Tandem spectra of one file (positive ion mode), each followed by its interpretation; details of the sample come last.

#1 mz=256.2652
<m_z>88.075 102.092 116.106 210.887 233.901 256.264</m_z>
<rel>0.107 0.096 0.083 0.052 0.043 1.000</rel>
<assignment>"C4H10NO+" "C5H12NO+" "C6H14NO+" "" "" "C16H34NO+ precursor"</assignment>
Assignment: Ion C16H34NO+, likely [M+H]+ of C16H33NO; structure open. Observed at 7.8 min.
Possible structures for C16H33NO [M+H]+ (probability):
0.38 Palmitamide, CCCCCCCCCCCCCCCC(N)=O
0.03 N-tetradecylacetamide, CCCCCCCCCCCCCCNC(C)=O
0.59 not listed

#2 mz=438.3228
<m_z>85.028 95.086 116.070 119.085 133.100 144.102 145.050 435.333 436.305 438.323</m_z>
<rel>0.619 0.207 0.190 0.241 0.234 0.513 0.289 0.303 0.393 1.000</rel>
<assignment>"C4H5O2+" "C7H11+" "C5H10NO2+" "C9H11+" "" "C7H14NO2+" "C6H9O4+" "" "" "C25H44NO5+ precursor"</assignment>
Assignment: [M+H]+ of CAR 18:3;O, C25H43NO5 (rule-based lipid annotation). Observed at 5.7 min.

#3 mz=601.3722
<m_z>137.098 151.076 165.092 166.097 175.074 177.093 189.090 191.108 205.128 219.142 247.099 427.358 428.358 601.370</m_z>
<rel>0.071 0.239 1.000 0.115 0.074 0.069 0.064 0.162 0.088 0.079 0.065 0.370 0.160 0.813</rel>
<assignment>"C9H13O+" "C9H11O2+" "C10H13O2+" "" "C9H12NaO2+" "C11H13O2+" "" "C12H15O2+" "" "" "C14H15O4+" "" "" "C33H54NaO8+ precursor"</assignment>
Assignment: Ion C33H54NaO8+, likely [M+Na]+ of C33H54O8; structure open. This ion alone may not settle the call. Observed at 5.8 min.

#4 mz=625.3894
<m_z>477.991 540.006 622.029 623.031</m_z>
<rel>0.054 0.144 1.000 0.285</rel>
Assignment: No annotation. Observed at 6.7 min.

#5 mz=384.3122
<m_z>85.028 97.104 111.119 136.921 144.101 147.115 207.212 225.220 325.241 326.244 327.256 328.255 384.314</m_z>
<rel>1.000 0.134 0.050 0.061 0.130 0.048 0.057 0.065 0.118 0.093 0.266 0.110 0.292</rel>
<assignment>"C4H5O2+" "" "C8H15+" "" "" "" "C15H27+" "C15H29O+" "C19H33O4+ (loss of C3H9N)" "" "C19H35O4+ (loss of C3H7N)" "" "C22H42NO4+ precursor"</assignment>
Assignment: [M+H]+ of CAR 15:1, C22H41NO4 (rule-based lipid annotation). The chain is known only by its carbons and double bonds. Observed at 6.1 min.

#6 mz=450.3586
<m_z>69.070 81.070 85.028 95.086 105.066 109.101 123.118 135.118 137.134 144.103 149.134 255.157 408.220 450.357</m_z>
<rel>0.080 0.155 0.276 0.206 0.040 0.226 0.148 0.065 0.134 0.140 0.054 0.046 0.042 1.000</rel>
<assignment>"C5H9+" "C6H9+" "C4H5O2+" "C7H11+" "" "C8H13+" "C9H15+" "C10H15+" "C10H17+" "C7H14NO2+" "C11H17+" "" "" "C27H48NO4+ precursor"</assignment>
Assignment: The ion is C27H48NO4+. Class: Prenol lipids. Observed at 6.6 min.

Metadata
Organism: Acinonyx jubatus
Acquired on: maXis
Treatment: beef-only diet
Extract: 50% methanol
Method: C18 UHPLC, maXis Q-TOF, positive mode
Material: feces
Study: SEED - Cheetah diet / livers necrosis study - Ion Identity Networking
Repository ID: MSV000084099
